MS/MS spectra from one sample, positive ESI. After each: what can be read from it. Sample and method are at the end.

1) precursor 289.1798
strong (>30%): 289.180 [C18H25O3+ (precursor)] 149.060 [C9H9O2+] 271.169 [C18H23O2+ (loss of H2O)]
medium (5-30%): 191.106 [C12H15O2+ (loss of C6H10O)] 149.096 [C10H13O+] 121.101 177.091 [C11H13O2+] 189.127 [C13H17O+] 229.158 [C16H21O+ (loss of C2H4O2)] 109.065 [C7H9O+]
-> Composition C18H25O3+; not identified further. Estimated probability 1.00. RT = 9.0 min

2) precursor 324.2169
strong (>30%): 130.086 [C6H12NO2+]
medium (5-30%): 306.206 [C18H28NO3+ (loss of H2O)] 324.217 [C18H30NO4+ (precursor)] 128.071 [C6H10NO2+] 93.070 [C7H9+] 177.127 [C12H17O+] 264.196 [C16H26NO2+ (loss of C2H4O2)] 246.185 [C16H24NO+ (loss of C2H6O3)]
weak (<5%): 135.117 [C10H15+] 81.070 [C6H9+]
-> Composition C18H30NO4+; not identified further. Estimated probability 0.99. RT = 9.5 min

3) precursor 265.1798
strong (>30%): 233.154 [C15H21O2+ (loss of CH4O)] 191.143 [C13H19O+ (loss of C3H6O2)] 247.133 187.148 [C14H19+ (loss of C2H6O3)] 265.180 [C16H25O3+ (precursor)]
medium (5-30%): 131.085 [C10H11+] 219.138 [C14H19O2+ (loss of C2H6O)] 145.101 [C11H13+] 177.091 [C11H13O2+ (loss of C5H12O)] 205.122 [C13H17O2+ (loss of C3H8O)]
-> Composition C16H25O3+; not identified further. Estimated probability 1.00. RT = 9.2 min

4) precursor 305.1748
strong (>30%): 305.174 [C18H25O4+ (precursor)] 245.154 [C16H21O2+ (loss of C2H4O2)] 287.164 [C18H23O3+ (loss of H2O)] 109.101 [C8H13+] 121.101 219.138 [C14H19O2+ (loss of C4H6O2)]
medium (5-30%): 145.101 [C11H13+] 263.164 [C16H23O3+ (loss of C2H2O)] 161.096 [C11H13O+] 95.085 [C7H11+]
-> Composition C18H25O4+; not identified further. Estimated probability 1.00. RT = 9.1 min

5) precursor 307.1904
strong (>30%): 307.189 [C18H27O4+ (precursor)] 289.180 [C18H25O3+ (loss of H2O)] 219.138 [C14H19O2+ (loss of C4H8O2)] 247.169 [C16H23O2+ (loss of C2H4O2)]
medium (5-30%): 107.085 [C8H11+] 121.101 109.101 [C8H13+] 119.085 [C9H11+] 275.164 [C17H23O3+ (loss of CH4O)] 95.085 [C7H11+]
-> Composition C18H27O4+; not identified further. Estimated probability 1.00. RT = 9.5 min

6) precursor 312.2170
strong (>30%): 116.070 [C5H10NO2+]
medium (5-30%): 312.217 [C17H30NO4+ (precursor)] 294.206 [C17H28NO3+ (loss of H2O)] 95.085 [C7H11+] 266.211 [C16H28NO2+ (loss of CH2O2)] 81.070 [C6H9+] 114.055 [C5H8NO2+] 137.132 [C10H17+]
weak (<5%): 155.143 161.132 [C12H17+]
-> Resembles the [M+H]+ spectrum of 3-hydroxydecanoyl proline (CCCCCCCC(O)CC(=O)N1CCCC1C(=O)O, m/z 286.2013); the precursor differs by +C2H2. That gives C17H29NO4 ([M+H]+). Most simply C2H2 more (two carbons and a double bond), position undetermined. Treat the relationship as a lead only. RT = 9.1 min

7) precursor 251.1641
strong (>30%): 233.154 [C15H21O2+ (loss of H2O)] 187.148 [C14H19+ (loss of CH2O2 + H2O)]
medium (5-30%): 131.085 [C10H11+] 145.101 [C11H13+] 177.091 [C11H13O2+ (loss of C4H10O)] 205.159 [C14H21O+ (loss of CH2O2)] 251.164 [C15H23O3+ (precursor)] 149.096 [C10H13O+] 159.117 [C12H15+ (loss of C3H8O3)] 95.085 [C7H11+]
-> C15H23O3+; most likely C15H22O3 as [M+H]+. No structure assigned. Estimated probability 0.91. RT = 9.4 min

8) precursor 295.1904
strong (>30%): 295.190 [C17H27O4+ (precursor)] 277.180 [C17H25O3+ (loss of H2O)] 221.117 [C13H17O3+ (loss of C4H10O)] 137.060 [C8H9O2+] 239.128 [C13H19O4+ (loss of C4H8)]
medium (5-30%): 193.122 [C12H17O2+] 179.106 [C11H15O2+] 161.096 [C11H13O+] 133.101 [C10H13+] 175.112 [C12H15O+]
-> C17H27O4+; most likely C17H26O4 as [M+H]+. No structure assigned. Estimated probability 0.98. RT = 9.2 min.
Structure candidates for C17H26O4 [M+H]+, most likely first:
CC(C)(C)C1=CC(O)(CCC(=O)O)C=C(C(C)(C)C)C1=O, p=15%
other, p=85%

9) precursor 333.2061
strong (>30%): 333.206 [C20H29O4+ (precursor)] 315.196 [C20H27O3+ (loss of H2O)] 177.127 [C12H17O+] 297.185 [C20H25O2+ (loss of 2 H2O)]
medium (5-30%): 107.086 [C8H11+] 133.101 [C10H13+] 95.085 [C7H11+] 109.101 [C8H13+] 81.070 [C6H9+] 93.070 [C7H9+]
-> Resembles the [M+H-H2O]+ spectrum of 12,15-dihydroxy-7-methyl-8-oxabicyclo[11.3.0]hexadeca-2,10-dien-9-one (CC1CCCC=CC2CC(O)CC2C(O)C=CC(=O)O1, m/z 263.1642); the precursor differs by +C4H6O. Ion formula C20H29O4+. The scaffold is a hypothesis. RT = 9.1 min

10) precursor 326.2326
strong (>30%): 135.080 [C9H11O+] 129.091 [C7H13O2+] 81.070 [C6H9+] 163.112 [C11H15O+] 125.060 [C7H9O2+] 175.112 [C12H15O+] 249.148 [C15H21O3+ (loss of C3H11NO)] 157.086 [C8H13O3+]
medium (5-30%): 83.049 [C5H7O+] 97.065 [C6H9O+]
-> C18H32NO4+; most likely C18H28O4 as [M+NH4]+. No structure assigned. Estimated probability 0.94. RT = 9.0 min

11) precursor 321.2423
strong (>30%): 303.232 [C20H31O2+ (loss of H2O)] 109.101 [C8H13+] 321.242 [C20H33O3+ (precursor)] 107.085 [C8H11+]
medium (5-30%): 95.085 [C7H11+] 81.070 [C6H9+] 119.085 [C9H11+] 121.101 133.101 [C10H13+] 229.123
-> C20H33O3+; most likely C20H32O3 as [M+H]+. No structure assigned. Estimated probability 0.73. RT = 9.4 min.
Structure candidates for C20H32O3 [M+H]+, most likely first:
6-Oxocativic acid, CC1=CC(=O)C2C(C)(C)CCCC2(C)C1CCC(C)CC(=O)O, p=15%
12,15-Epoxy-13,14-dimethyloctadeca-12,14,16-trienoic acid, CC=Cc1oc(CCCCCCCCCCC(=O)O)c(C)c1C, p=4%
other, p=81%

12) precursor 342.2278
strong (>30%): 130.086 [C6H12NO2+] 342.228 [C18H32NO5+ (precursor)] 230.175 [C12H24NO3+] 149.133 [C11H17+] 296.222 [C17H30NO3+ (loss of CH2O2)] 84.081 [C5H10N+]
medium (5-30%): 81.070 [C6H9+] 261.149 [C16H21O3+ (loss of C2H11NO2)] 95.086 [C7H11+] 113.060 [C6H9O2+]
-> C18H32NO5+; most likely C18H31NO5 as [M+H]+. No structure assigned. Estimated probability 0.94. RT = 9.5 min

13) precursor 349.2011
strong (>30%): 349.199 [C20H29O5+ (precursor)] 331.190 [C20H27O4+ (loss of H2O)] 107.085 [C8H11+] 119.085 [C9H11+] 133.101 [C10H13+] 85.065 [C5H9O+] 109.101 [C8H13+] 95.085 [C7H11+] 145.101 [C11H13+] 81.070 [C6H9+]
-> Composition C20H29O5+; not identified further. Estimated probability 1.00. RT = 9.0 min

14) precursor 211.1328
strong (>30%): 211.133 [C12H19O3+ (precursor)]
medium (5-30%): 95.085 [C7H11+] 175.148 109.101 [C8H13+] 81.070 [C6H9+] 133.101 [C10H13+ (loss of C2H6O3)] 119.085 [C9H11+ (loss of C3H8O3)] 83.086 [C6H11+]
weak (<5%): 97.101 [C7H13+] 193.159
-> Composition C12H19O3+; not identified further. Estimated probability 1.00. RT = 9.4 min

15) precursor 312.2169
strong (>30%): 116.070 [C5H10NO2+] 294.206 [C17H28NO3+ (loss of H2O)]
medium (5-30%): 114.055 [C5H8NO2+] 221.117 312.217 [C17H30NO4+ (precursor)] 95.085 [C7H11+] 161.096 81.070 [C6H9+] 277.180
weak (<5%): 161.132 [C12H17+]
-> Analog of 3-hydroxydecanoyl proline (CCCCCCCC(O)CC(=O)N1CCCC1C(=O)O); mass difference +26.0157, +C2H2. Ion C17H30NO4+, neutral C17H29NO4. Treat the relationship as a lead only. RT = 9.3 min

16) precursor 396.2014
strong (>30%): 83.049 [C5H7O+]
medium (5-30%): 279.123 [C15H19O5+] 101.060 [C5H9O2+] 261.112 [C15H17O4+] 189.127 [C13H17O+] 215.107 [C14H15O2+]
weak (<5%): 233.117 243.101 159.117 171.117
-> C20H30NO7+; most likely C20H26O7 as [M+NH4]+. No structure assigned. Estimated probability 0.99. RT = 8.9 min

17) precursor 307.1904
strong (>30%): 109.101 [C8H13+] 307.190 [C18H27O4+ (precursor)] 289.180 [C18H25O3+ (loss of H2O)] 219.138 [C14H19O2+ (loss of C4H8O2)] 175.112 [C12H15O+] 133.101 [C10H13+] 247.169 [C16H23O2+ (loss of C2H4O2)] 107.085 [C8H11+] 271.169 [C18H23O2+ (loss of 2 H2O)] 119.085 [C9H11+]
-> Composition C18H27O4+; not identified further. Estimated probability 1.00. RT = 9.3 min

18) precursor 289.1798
strong (>30%): 149.060 [C9H9O2+] 289.180 [C18H25O3+ (precursor)] 271.169 [C18H23O2+ (loss of H2O)]
medium (5-30%): 229.158 [C16H21O+ (loss of C2H4O2)] 189.127 [C13H17O+] 191.106 [C12H15O2+ (loss of C6H10O)] 121.101 149.096 [C10H13O+] 109.065 [C7H9O+] 145.101 [C11H13+]
-> Composition C18H25O3+; not identified further. Estimated probability 1.00. RT = 9.4 min

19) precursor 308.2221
strong (>30%): 291.195 [C18H27O3+ (loss of NH3)] 149.096 [C10H13O+] 207.138 [C13H19O2+] 233.153 [C15H21O2+ (loss of C3H9NO)] 175.112 [C12H15O+] 273.185 [C18H25O2+ (loss of H2O + NH3)]
medium (5-30%): 215.143 [C15H19O+ (loss of C3H11NO2)] 189.127 [C13H17O+] 113.096 [C7H13O+] 133.101 [C10H13+]
-> Composition C18H30NO3+; not identified further. Estimated probability 1.00. RT = 9.3 min

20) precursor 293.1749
strong (>30%): 261.149 [C16H21O3+ (loss of CH4O)] 233.154 [C15H21O2+ (loss of C2H4O2)] 215.143 [C15H19O+ (loss of C2H6O3)] 293.175 [C17H25O4+ (precursor)] 243.138 [C16H19O2+ (loss of CH6O2)] 217.159 [C15H21O+ (loss of C2H4O3)] 275.200
medium (5-30%): 119.086 [C9H11+] 145.101 [C11H13+] 109.101 [C8H13+]
-> Composition C17H25O4+; not identified further. Estimated probability 1.00. RT = 9.5 min

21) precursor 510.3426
strong (>30%): 510.343 [C28H48NO7+ (precursor)] 236.149 [C10H22NO5+]
medium (5-30%): 492.332 [C28H46NO6+ (loss of H2O)] 144.102 [C7H14NO2+] 107.085 [C8H11+] 95.086 [C7H11+] 81.070 [C6H9+] 109.101 [C8H13+] 133.101 [C10H13+] 93.070 [C7H9+]
-> C28H48NO7+; most likely C28H47NO7 as [M+H]+. No structure assigned. Estimated probability 0.85. RT = 9.3 min

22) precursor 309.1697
strong (>30%): 129.091 [C7H13O2+] 249.148 [C15H21O3+ (loss of C2H4O2)]
medium (5-30%): 191.106 [C12H15O2+] 97.065 [C6H9O+] 157.086 [C8H13O3+] 277.143 [C16H21O4+ (loss of CH4O)] 197.081 [C10H13O4+] 81.070 [C6H9+] 231.138 [C15H19O2+ (loss of C2H6O3)] 107.085 [C8H11+]
-> Composition C17H25O5+; not identified further. Estimated probability 0.97. RT = 9.0 min

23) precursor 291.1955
strong (>30%): 273.185 [C18H25O2+ (loss of H2O)] 291.195 [C18H27O3+ (precursor)] 107.085 [C8H11+] 215.143 [C15H19O+ (loss of C3H8O2)] 137.060 [C8H9O2+] 187.148 [C14H19+] 255.174 [C18H23O+ (loss of 2 H2O)] 145.101 [C11H13+] 171.117 [C13H15+] 259.097
-> C18H27O3+; most likely C18H26O3 as [M+H]+. No structure assigned. Estimated probability 0.72. RT = 9.0 min

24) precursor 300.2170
strong (>30%): 116.071 [C5H10NO2+] 282.206 [C16H28NO3+ (loss of H2O)]
medium (5-30%): 86.096 [C5H12N+] 300.218 [C16H30NO4+ (precursor)] 109.101 [C8H13+] 254.211 [C15H28NO2+ (loss of CH2O2)] 132.102 [C6H14NO2+] 127.112 [C8H15O+] 83.086 [C6H11+] 236.201 [C15H26NO+ (loss of CH2O2 + H2O)]
-> C16H30NO4+; most likely C16H29NO4 as [M+H]+. No structure assigned. Class: Carboxylic acids and derivatives. Estimated probability 0.95. RT = 9.0 min.
Structure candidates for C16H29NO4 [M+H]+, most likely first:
3-hydroxyundecanoyl proline, CCCCCCCCC(O)CC(=O)N1CCCC1C(=O)O (in silico), p=9%
other, p=91%

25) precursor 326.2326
strong (>30%): 291.195 [C18H27O3+ (loss of H2O + NH3)] 189.112 [C9H17O4+] 125.096 [C8H13O+] 97.101 [C7H13+] 235.169 [C15H23O2+ (loss of C3H9NO2)] 86.096 [C5H12N+]
medium (5-30%): 273.185 [C18H25O2+ (loss of 2 H2O + NH3)] 107.085 [C8H11+] 217.159 [C15H21O+] 81.070 [C6H9+]
-> Composition C18H32NO4+; not identified further. Estimated probability 1.00. RT = 9.2 min

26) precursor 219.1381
strong (>30%): 219.138 [C14H19O2+ (precursor)]
medium (5-30%): 133.101 [C10H13+ (loss of C4H6O2)] 163.075 [C10H11O2+ (loss of C4H8)] 173.132 [C13H17+ (loss of CH2O2)] 159.117 [C12H15+ (loss of C2H4O2)] 145.101 [C11H13+ (loss of C3H6O2)] 105.070 [C8H9+] 131.085 [C10H11+ (loss of C4H8O2)] 201.127 [C14H17O+ (loss of H2O)] 119.086 [C9H11+]
-> Composition C14H19O2+; not identified further. Estimated probability 0.99. RT = 9.0 min

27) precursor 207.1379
strong (>30%): 149.096 [C10H13O+ (loss of C3H6O)] 107.086 [C8H11+] 85.065 [C5H9O+]
medium (5-30%): 147.117 [C11H15+ (loss of C2H4O2)] 207.138 [C13H19O2+ (precursor)] 95.049 [C6H7O+] 131.085 [C10H11+ (loss of C3H8O2)] 121.101 189.127 [C13H17O+ (loss of H2O)] 111.080 [C7H11O+ (loss of C6H8O)]
-> Composition C13H19O2+; not identified further. Estimated probability 1.00. RT = 9.5 min

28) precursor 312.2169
strong (>30%): 116.071 [C5H10NO2+] 294.206 [C17H28NO3+ (loss of H2O)]
medium (5-30%): 130.086 [C6H12NO2+] 95.085 [C7H11+] 312.216 [C17H30NO4+ (precursor)] 173.132 114.055 [C5H8NO2+] 133.101 [C10H13+] 81.070 [C6H9+] 201.164 [C15H21+]
-> C17H30NO4+; most likely C17H29NO4 as [M+H]+. No structure assigned. Estimated probability 0.73. RT = 9.4 min

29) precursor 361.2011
strong (>30%): 361.200 [C21H29O5+ (precursor)] 127.039 [C6H7O3+]
medium (5-30%): 329.175 [C20H25O4+ (loss of CH4O)] 269.153 [C18H21O2+ (loss of C3H8O3)] 273.112 [C16H17O4+ (loss of C5H12O)] 159.117 [C12H15+] 343.190 [C21H27O4+ (loss of H2O)] 95.086 [C7H11+] 107.085 [C8H11+] 119.086 [C9H11+]
-> Composition C21H29O5+; not identified further. Estimated probability 1.00. RT = 9.1 min

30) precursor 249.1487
strong (>30%): 249.148 [C15H21O3+ (precursor)] 231.138 [C15H19O2+ (loss of H2O)] 189.127 [C13H17O+ (loss of C2H4O2)] 205.122
medium (5-30%): 165.091 191.106 [C12H15O2+ (loss of C3H6O)] 147.080 [C10H11O+] 203.143 [C14H19O+ (loss of CH2O2)] 119.085 [C9H11+] 133.101 [C10H13+]
-> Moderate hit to Eremofortin B, C=C(C)C1CC2(C)C(=CC1=O)C1OC1C(O)C2C; C15H20O3 as [M+H]+. The formula is firmer than the structure. Could also be CC(C)=C1CC2(C)C(=CC1=O)C1OC1C(O)C2C. Class: Organoheterocyclic compounds > Oxepanes. RT = 9.1 min

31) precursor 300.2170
strong (>30%): 116.071 [C5H10NO2+] 282.206 [C16H28NO3+ (loss of H2O)]
medium (5-30%): 300.218 [C16H30NO4+ (precursor)] 83.086 [C6H11+]
weak (<5%): 236.201 [C15H26NO+ (loss of CH2O2 + H2O)] 149.132 [C11H17+] 114.055 107.086 95.085 93.070
-> C16H30NO4+; most likely C16H29NO4 as [M+H]+. No structure assigned. Class: Carboxylic acids and derivatives. Estimated probability 0.96. RT = 9.1 min.
Structure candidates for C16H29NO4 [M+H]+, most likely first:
3-hydroxyundecanoyl proline, CCCCCCCCC(O)CC(=O)N1CCCC1C(=O)O (in silico), p=9%
other, p=91%

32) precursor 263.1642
strong (>30%): 83.086 [C6H11+] 109.065 [C7H9O+] 107.086 [C8H11+] 263.165 [C16H23O3+ (precursor)]
medium (5-30%): 137.060 [C8H9O2+] 139.112 [C9H15O+] 181.122 [C11H17O2+ (loss of C5H6O)] 81.070 [C6H9+] 93.070 [C7H9+] 221.153 [C14H21O2+ (loss of C2H2O)]
-> Composition C16H23O3+; not identified further. Estimated probability 1.00. RT = 9.3 min

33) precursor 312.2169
strong (>30%): 116.071 [C5H10NO2+] 294.206 [C17H28NO3+ (loss of H2O)]
medium (5-30%): 118.086 [C5H12NO2+] 312.218 [C17H30NO4+ (precursor)] 95.085 [C7H11+] 266.211 [C16H28NO2+ (loss of CH2O2)] 81.070 [C6H9+] 93.070 [C7H9+] 114.055 [C5H8NO2+] 135.117 [C10H15+]
-> Composition C17H30NO4+; not identified further. Class: Carboxylic acids and derivatives. Estimated probability 1.00. RT = 9.0 min

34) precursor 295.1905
strong (>30%): 137.060 [C8H9O2+] 277.180 [C17H25O3+ (loss of H2O)]
medium (5-30%): 295.190 [C17H27O4+ (precursor)] 111.044 [C6H7O2+] 231.174 [C16H23O+ (loss of CH2O2 + H2O)] 249.185 [C16H25O2+ (loss of CH2O2)] 81.070 [C6H9+] 203.179 [C15H23+ (loss of C2H4O4)] 161.096 [C11H13O+] 175.112 [C12H15O+]
-> C17H27O4+; most likely C17H26O4 as [M+H]+. No structure assigned. Estimated probability 0.85. RT = 8.9 min

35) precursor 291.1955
strong (>30%): 149.096 [C10H13O+] 291.195 [C18H27O3+ (precursor)] 207.138 [C13H19O2+ (loss of C5H8O)] 175.112 [C12H15O+] 233.154 [C15H21O2+ (loss of C3H6O)] 109.101 [C8H13+]
medium (5-30%): 273.185 [C18H25O2+ (loss of H2O)] 189.127 [C13H17O+] 215.143 [C15H19O+ (loss of C3H8O2)] 83.049 [C5H7O+]
-> Composition C18H27O3+; not identified further. Estimated probability 1.00. RT = 9.2 min

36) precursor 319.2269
strong (>30%): 319.226 [C20H31O3+ (precursor)]
medium (5-30%): 109.101 [C8H13+] 151.075 [C9H11O2+] 95.085 [C7H11+] 81.070 [C6H9+] 107.085 [C8H11+] 301.215 [C20H29O2+ (loss of H2O)] 121.101 93.070 [C7H9+] 133.101 [C10H13+]
-> Composition C20H31O3+; not identified further. Estimated probability 1.00. RT = 9.1 min

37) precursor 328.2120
strong (>30%): 275.164 [C17H23O3+ (loss of 2 H2O + NH3)] 293.175 [C17H25O4+ (loss of H2O + NH3)] 229.159 [C16H21O+ (loss of CH9NO4)] 311.185 [C17H27O5+ (loss of NH3)] 247.169 [C16H23O2+ (loss of CH7NO3)] 149.096 [C10H13O+]
medium (5-30%): 257.153 [C17H21O2+ (loss of H9NO3)] 201.164 [C15H21+] 107.086 [C8H11+] 99.044 [C5H7O2+]
-> Composition C17H30NO5+; not identified further. Estimated probability 1.00. RT = 9.1 min

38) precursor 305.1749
strong (>30%): 305.174 [C18H25O4+ (precursor)] 149.060 [C9H9O2+] 287.164 [C18H23O3+ (loss of H2O)] 109.101 [C8H13+]
medium (5-30%): 95.085 [C7H11+] 107.085 [C8H11+] 245.153 [C16H21O2+ (loss of C2H4O2)] 81.070 [C6H9+] 121.101 109.065 [C7H9O+]
-> Composition C18H25O4+; not identified further. Estimated probability 1.00. RT = 9.0 min

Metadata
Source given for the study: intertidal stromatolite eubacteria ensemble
Mass spectrometer: Q Exactive
Study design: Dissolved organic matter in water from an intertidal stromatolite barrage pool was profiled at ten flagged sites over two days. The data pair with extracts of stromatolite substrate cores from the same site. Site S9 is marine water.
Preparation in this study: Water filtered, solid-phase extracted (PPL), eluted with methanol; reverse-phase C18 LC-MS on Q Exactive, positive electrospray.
This injection: method: C18 reverse phase, positive ESI, Q Exactive; site: S2; material: pool water (dissolved organic matter); setting: stromatolite barrage pool
Study: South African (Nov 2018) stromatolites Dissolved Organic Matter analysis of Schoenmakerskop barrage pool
